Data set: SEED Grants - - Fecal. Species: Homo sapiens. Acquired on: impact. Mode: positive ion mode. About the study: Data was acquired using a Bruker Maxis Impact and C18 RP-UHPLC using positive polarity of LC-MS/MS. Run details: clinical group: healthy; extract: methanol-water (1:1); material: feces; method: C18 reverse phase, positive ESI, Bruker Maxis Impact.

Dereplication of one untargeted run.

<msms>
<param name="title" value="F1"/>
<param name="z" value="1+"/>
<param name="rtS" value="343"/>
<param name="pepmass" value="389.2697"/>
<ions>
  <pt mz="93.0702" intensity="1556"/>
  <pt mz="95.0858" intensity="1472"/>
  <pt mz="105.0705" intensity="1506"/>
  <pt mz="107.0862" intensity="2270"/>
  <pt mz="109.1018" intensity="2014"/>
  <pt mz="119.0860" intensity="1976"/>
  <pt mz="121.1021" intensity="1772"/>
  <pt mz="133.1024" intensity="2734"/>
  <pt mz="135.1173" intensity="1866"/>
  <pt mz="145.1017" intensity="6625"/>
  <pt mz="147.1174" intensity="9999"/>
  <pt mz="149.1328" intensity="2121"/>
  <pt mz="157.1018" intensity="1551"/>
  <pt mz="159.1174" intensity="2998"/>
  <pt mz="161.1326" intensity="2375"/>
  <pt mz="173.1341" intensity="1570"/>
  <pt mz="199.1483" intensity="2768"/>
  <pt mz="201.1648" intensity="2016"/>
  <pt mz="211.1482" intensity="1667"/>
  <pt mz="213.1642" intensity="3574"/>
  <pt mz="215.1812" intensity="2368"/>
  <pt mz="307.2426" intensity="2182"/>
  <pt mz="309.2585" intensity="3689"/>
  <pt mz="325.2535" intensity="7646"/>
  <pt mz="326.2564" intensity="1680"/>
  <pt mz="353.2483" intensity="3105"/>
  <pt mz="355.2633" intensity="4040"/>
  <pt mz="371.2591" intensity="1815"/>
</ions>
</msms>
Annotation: The ion is C24H37O4+.
Peaks: m/z 93.0702 C7H9+ | m/z 95.0858 C7H11+ | m/z 105.0705 C8H9+ | m/z 107.0862 C8H11+ | m/z 109.1018 C8H13+ | m/z 119.0860 C9H11+ | m/z 121.1021 C9H13+ | m/z 133.1024 C10H13+ | m/z 135.1173 C10H15+ | m/z 145.1017 C11H13+ | m/z 147.1174 C11H15+ | m/z 149.1328 C11H17+ | m/z 157.1018 C12H13+ | m/z 159.1174 C12H15+ | m/z 161.1326 C12H17+ | m/z 173.1341 C13H17+ | m/z 199.1483 C15H19+ | m/z 201.1648 C15H21+ | m/z 211.1482 C16H19+ | m/z 213.1642 C16H21+ | m/z 215.1812 C16H23+ | m/z 307.2426 C23H31+ loss of CH6O4 | m/z 309.2585 C23H33+ loss of CH4O4 | m/z 325.2535 C23H33O+ loss of CH2O2 + H2O | m/z 353.2483 C24H33O2+ loss of 2 H2O | m/z 371.2591 C24H35O3+ loss of H2O

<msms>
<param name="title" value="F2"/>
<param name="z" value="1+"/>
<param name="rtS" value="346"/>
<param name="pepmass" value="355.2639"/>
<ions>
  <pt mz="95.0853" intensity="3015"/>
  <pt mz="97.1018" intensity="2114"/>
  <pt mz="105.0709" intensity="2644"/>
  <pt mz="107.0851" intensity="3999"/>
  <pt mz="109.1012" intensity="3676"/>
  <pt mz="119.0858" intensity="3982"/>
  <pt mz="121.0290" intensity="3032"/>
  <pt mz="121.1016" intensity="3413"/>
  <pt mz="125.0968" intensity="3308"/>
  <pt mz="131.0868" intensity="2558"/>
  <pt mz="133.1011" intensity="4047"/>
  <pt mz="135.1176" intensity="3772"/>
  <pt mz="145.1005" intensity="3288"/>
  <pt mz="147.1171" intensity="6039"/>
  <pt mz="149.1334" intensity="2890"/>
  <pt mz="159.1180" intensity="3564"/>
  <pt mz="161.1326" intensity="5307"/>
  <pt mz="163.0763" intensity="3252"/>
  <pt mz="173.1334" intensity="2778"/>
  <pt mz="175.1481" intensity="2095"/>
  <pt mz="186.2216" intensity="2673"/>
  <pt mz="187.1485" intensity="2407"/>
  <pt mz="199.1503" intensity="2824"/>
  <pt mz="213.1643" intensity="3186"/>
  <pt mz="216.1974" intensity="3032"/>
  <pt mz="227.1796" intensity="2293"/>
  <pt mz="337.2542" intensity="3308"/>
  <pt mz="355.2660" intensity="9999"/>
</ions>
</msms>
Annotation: Best ion formula, uncertain: C24H35O2+. Possibly an in-source product of F1.
Peaks: m/z 95.0853 C7H11+ | m/z 97.1018 C7H13+ | m/z 105.0709 C8H9+ | m/z 107.0851 C8H11+ | m/z 109.1012 C8H13+ | m/z 119.0858 C9H11+ | m/z 121.0290 C7H5O2+ | m/z 121.1016 C9H13+ | m/z 125.0968 C8H13O+ | m/z 131.0868 C10H11+ | m/z 133.1011 C10H13+ | m/z 135.1176 C10H15+ | m/z 145.1005 C11H13+ | m/z 147.1171 C11H15+ | m/z 149.1334 C11H17+ | m/z 159.1180 C12H15+ | m/z 161.1326 C12H17+ | m/z 163.0763 C10H11O2+ | m/z 173.1334 C13H17+ | m/z 175.1481 C13H19+ | m/z 187.1485 C14H19+ | m/z 199.1503 C15H19+ | m/z 213.1643 C16H21+ | m/z 227.1796 C17H23+ | m/z 337.2542 C24H33O+ loss of H2O | m/z 355.2660 precursor

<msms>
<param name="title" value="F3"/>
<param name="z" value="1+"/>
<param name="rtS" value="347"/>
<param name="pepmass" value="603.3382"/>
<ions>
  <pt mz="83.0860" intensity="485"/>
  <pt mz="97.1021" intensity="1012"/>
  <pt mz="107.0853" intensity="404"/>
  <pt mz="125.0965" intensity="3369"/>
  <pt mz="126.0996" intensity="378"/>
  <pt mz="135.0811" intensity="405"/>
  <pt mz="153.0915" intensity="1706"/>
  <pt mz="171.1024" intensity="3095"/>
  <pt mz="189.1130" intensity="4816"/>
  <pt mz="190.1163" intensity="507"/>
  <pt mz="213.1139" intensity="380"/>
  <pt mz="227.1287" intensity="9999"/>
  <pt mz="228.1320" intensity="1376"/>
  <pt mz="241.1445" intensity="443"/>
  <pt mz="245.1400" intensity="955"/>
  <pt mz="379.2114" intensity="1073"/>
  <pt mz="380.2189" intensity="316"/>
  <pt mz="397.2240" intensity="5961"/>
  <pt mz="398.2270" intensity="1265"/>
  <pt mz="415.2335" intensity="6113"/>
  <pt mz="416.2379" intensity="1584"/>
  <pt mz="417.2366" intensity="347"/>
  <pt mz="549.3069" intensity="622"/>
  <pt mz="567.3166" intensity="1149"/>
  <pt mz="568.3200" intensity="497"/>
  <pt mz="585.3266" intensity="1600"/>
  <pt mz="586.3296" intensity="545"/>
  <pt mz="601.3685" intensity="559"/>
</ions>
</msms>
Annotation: Best ion formula, uncertain: C30H51O12+.
Peaks: m/z 83.0860 C6H11+ | m/z 97.1021 C7H13+ | m/z 107.0853 C8H11+ | m/z 125.0965 C8H13O+ | m/z 135.0811 C9H11O+ | m/z 153.0915 C9H13O2+ | m/z 171.1024 C9H15O3+ | m/z 189.1130 C9H17O4+ | m/z 227.1287 C12H19O4+ | m/z 241.1445 C13H21O4+ | m/z 245.1400 C12H21O5+ | m/z 379.2114 C21H31O6+ | m/z 397.2240 C21H33O7+ | m/z 415.2335 C21H35O8+ | m/z 549.3069 C30H45O9+ loss of 3 H2O | m/z 567.3166 C30H47O10+ loss of 2 H2O | m/z 585.3266 C30H49O11+ loss of H2O

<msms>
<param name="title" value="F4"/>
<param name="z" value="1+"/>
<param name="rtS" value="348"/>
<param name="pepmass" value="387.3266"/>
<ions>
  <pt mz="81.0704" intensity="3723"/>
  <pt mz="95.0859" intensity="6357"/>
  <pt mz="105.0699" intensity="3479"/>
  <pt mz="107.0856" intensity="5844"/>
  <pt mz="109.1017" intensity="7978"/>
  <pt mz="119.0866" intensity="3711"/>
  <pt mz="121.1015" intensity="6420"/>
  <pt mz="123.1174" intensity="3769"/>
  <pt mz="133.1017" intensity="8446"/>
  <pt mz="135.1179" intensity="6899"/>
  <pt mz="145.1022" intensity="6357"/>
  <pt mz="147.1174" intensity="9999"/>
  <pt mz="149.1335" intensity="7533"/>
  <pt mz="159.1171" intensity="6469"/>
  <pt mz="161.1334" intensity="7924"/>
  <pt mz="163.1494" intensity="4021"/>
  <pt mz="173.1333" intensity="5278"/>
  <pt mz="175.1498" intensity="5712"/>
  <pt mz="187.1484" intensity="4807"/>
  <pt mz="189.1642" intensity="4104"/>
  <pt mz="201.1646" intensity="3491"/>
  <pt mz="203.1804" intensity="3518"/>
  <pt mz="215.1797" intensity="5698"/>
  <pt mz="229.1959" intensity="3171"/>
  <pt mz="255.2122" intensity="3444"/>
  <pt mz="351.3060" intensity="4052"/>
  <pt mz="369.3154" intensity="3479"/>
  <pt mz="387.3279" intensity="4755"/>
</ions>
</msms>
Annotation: The ion is C26H43O2+.
Peaks: m/z 81.0704 C6H9+ | m/z 95.0859 C7H11+ | m/z 105.0699 C8H9+ | m/z 107.0856 C8H11+ | m/z 109.1017 C8H13+ | m/z 119.0866 C9H11+ | m/z 121.1015 C9H13+ | m/z 123.1174 C9H15+ | m/z 133.1017 C10H13+ | m/z 135.1179 C10H15+ | m/z 145.1022 C11H13+ | m/z 147.1174 C11H15+ | m/z 149.1335 C11H17+ | m/z 159.1171 C12H15+ | m/z 161.1334 C12H17+ | m/z 163.1494 C12H19+ | m/z 173.1333 C13H17+ | m/z 175.1498 C13H19+ | m/z 187.1484 C14H19+ | m/z 189.1642 C14H21+ | m/z 201.1646 C15H21+ | m/z 203.1804 C15H23+ | m/z 215.1797 C16H23+ | m/z 229.1959 C17H25+ | m/z 255.2122 C19H27+ | m/z 351.3060 C26H39+ loss of 2 H2O | m/z 369.3154 C26H41O+ loss of H2O | m/z 387.3279 precursor

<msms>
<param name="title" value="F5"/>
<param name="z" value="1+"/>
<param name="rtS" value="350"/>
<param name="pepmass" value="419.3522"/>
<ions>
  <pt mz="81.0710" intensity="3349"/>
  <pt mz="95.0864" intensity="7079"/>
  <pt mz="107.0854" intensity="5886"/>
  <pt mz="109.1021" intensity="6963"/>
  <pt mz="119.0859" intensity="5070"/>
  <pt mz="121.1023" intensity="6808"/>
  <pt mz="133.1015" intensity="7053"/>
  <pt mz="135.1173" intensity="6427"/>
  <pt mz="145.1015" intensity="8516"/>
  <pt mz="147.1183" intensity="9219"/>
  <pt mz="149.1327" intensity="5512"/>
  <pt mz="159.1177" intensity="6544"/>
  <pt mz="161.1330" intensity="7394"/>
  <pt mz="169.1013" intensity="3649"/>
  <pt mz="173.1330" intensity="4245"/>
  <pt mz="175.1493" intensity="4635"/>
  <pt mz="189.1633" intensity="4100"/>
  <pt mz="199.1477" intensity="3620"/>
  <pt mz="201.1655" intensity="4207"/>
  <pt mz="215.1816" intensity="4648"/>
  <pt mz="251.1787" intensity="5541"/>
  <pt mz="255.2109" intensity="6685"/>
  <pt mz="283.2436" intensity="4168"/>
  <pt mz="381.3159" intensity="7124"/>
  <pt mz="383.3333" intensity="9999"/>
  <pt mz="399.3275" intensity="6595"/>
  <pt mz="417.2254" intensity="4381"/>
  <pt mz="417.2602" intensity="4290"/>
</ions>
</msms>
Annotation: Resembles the [M+H-2H2O]+ spectrum of 5beta-Bufol (CC(CCCC(C)(O)CO)C1CCC2C3C(O)CC4CC(O)CCC4(C)C3CC(O)C12C, m/z 417.3363); the precursor differs by +H2. Ion formula C27H47O3+. The scaffold is a hypothesis.
Peaks: m/z 95.0864 C7H11+ | m/z 107.0854 C8H11+ | m/z 109.1021 C8H13+ | m/z 119.0859 C9H11+ | m/z 121.1023 C9H13+ | m/z 133.1015 C10H13+ | m/z 135.1173 C10H15+ | m/z 145.1015 C11H13+ | m/z 147.1183 C11H15+ | m/z 149.1327 C11H17+ | m/z 159.1177 C12H15+ | m/z 161.1330 C12H17+ | m/z 173.1330 C13H17+ | m/z 175.1493 C13H19+ | m/z 189.1633 C14H21+ | m/z 199.1477 C15H19+ | m/z 201.1655 C15H21+ | m/z 215.1816 C16H23+ | m/z 383.3333 C27H43O+ loss of 2 H2O

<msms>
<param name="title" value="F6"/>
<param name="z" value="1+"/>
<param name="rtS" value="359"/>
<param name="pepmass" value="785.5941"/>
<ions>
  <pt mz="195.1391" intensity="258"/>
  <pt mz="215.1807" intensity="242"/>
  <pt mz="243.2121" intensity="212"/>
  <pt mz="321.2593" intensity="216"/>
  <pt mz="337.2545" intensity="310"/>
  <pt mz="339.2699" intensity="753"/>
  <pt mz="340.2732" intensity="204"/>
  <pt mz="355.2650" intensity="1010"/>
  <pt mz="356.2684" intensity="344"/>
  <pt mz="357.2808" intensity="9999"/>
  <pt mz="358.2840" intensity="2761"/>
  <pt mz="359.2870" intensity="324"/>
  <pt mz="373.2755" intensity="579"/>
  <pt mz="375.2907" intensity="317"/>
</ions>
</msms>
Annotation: The ion is C48H81O8+.
Peaks: m/z 339.2699 C24H35O+ | m/z 355.2650 C24H35O2+ | m/z 357.2808 C24H37O2+ | m/z 373.2755 C24H37O3+

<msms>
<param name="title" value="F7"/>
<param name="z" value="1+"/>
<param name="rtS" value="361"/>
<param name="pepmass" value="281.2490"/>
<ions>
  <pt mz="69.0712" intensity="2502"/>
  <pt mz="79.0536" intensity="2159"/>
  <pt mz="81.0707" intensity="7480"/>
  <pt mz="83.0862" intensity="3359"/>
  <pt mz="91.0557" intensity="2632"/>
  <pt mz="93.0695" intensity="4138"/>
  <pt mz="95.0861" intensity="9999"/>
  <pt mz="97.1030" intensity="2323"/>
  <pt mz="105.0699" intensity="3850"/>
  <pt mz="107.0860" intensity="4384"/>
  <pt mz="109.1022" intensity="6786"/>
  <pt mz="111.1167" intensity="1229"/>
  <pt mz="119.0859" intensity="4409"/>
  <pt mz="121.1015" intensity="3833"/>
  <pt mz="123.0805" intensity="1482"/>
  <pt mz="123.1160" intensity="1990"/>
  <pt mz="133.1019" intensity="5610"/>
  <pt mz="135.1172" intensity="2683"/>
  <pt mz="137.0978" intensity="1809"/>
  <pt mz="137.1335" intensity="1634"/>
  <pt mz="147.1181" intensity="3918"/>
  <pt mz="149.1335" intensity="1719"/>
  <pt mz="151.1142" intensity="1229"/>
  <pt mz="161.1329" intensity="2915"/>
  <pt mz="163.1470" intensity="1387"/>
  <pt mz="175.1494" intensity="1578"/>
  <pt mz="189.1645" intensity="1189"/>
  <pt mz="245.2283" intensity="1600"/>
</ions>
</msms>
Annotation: The ion is C18H33O2+.
Peaks: m/z 69.0712 C5H9+ | m/z 79.0536 C6H7+ | m/z 81.0707 C6H9+ | m/z 83.0862 C6H11+ | m/z 91.0557 C7H7+ | m/z 93.0695 C7H9+ | m/z 95.0861 C7H11+ | m/z 97.1030 C7H13+ | m/z 105.0699 C8H9+ | m/z 107.0860 C8H11+ | m/z 109.1022 C8H13+ | m/z 111.1167 C8H15+ | m/z 119.0859 C9H11+ | m/z 121.1015 C9H13+ | m/z 123.0805 C8H11O+ | m/z 123.1160 C9H15+ | m/z 133.1019 C10H13+ | m/z 135.1172 C10H15+ | m/z 137.0978 C9H13O+ | m/z 137.1335 C10H17+ | m/z 147.1181 C11H15+ | m/z 149.1335 C11H17+ | m/z 163.1470 C12H19+ | m/z 245.2283 C18H29+ loss of 2 H2O

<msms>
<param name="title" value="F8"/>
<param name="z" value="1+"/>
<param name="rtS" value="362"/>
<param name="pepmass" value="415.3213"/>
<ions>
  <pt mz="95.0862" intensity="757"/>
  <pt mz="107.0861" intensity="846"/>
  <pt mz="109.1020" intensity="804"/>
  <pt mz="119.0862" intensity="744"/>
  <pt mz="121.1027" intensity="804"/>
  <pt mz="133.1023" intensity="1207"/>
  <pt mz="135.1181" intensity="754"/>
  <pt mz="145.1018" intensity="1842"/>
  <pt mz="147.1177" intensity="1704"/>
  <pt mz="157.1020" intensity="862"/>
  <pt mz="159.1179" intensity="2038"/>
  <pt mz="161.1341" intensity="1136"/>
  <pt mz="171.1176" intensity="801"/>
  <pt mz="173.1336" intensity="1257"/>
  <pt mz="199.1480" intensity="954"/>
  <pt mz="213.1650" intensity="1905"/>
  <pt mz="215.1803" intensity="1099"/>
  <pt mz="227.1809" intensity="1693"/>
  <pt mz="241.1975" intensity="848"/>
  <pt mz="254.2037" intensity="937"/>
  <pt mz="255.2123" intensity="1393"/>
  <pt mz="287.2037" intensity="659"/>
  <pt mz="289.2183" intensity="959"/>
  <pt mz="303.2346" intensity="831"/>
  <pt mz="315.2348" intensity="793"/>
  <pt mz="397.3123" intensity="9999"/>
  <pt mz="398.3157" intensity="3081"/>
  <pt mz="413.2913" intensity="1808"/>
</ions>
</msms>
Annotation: [M+H-2H2O]+, C27H46O5, C(CC(C)C(=O)O)CC(C)C1CCC2C3C(O)CC4CC(O)CCC4(C)C3CC(O)C12C, trihydroxycholestanoic acid [level 2].
Peaks: m/z 95.0862 C7H11+ | m/z 107.0861 C8H11+ | m/z 109.1020 C8H13+ | m/z 119.0862 C9H11+ | m/z 121.1027 C9H13+ | m/z 133.1023 C10H13+ | m/z 135.1181 C10H15+ | m/z 145.1018 C11H13+ | m/z 147.1177 C11H15+ | m/z 157.1020 C12H13+ | m/z 159.1179 C12H15+ | m/z 161.1341 C12H17+ | m/z 171.1176 C13H15+ | m/z 173.1336 C13H17+ | m/z 199.1480 C15H19+ | m/z 213.1650 C16H21+ | m/z 215.1803 C16H23+ | m/z 227.1809 C17H23+ | m/z 241.1975 C18H25+ | m/z 255.2123 C19H27+ | m/z 287.2037 C19H27O2+ | m/z 289.2183 C19H29O2+ | m/z 303.2346 C20H31O2+ | m/z 315.2348 C21H31O2+ | m/z 397.3123 C27H41O2+ loss of H2O
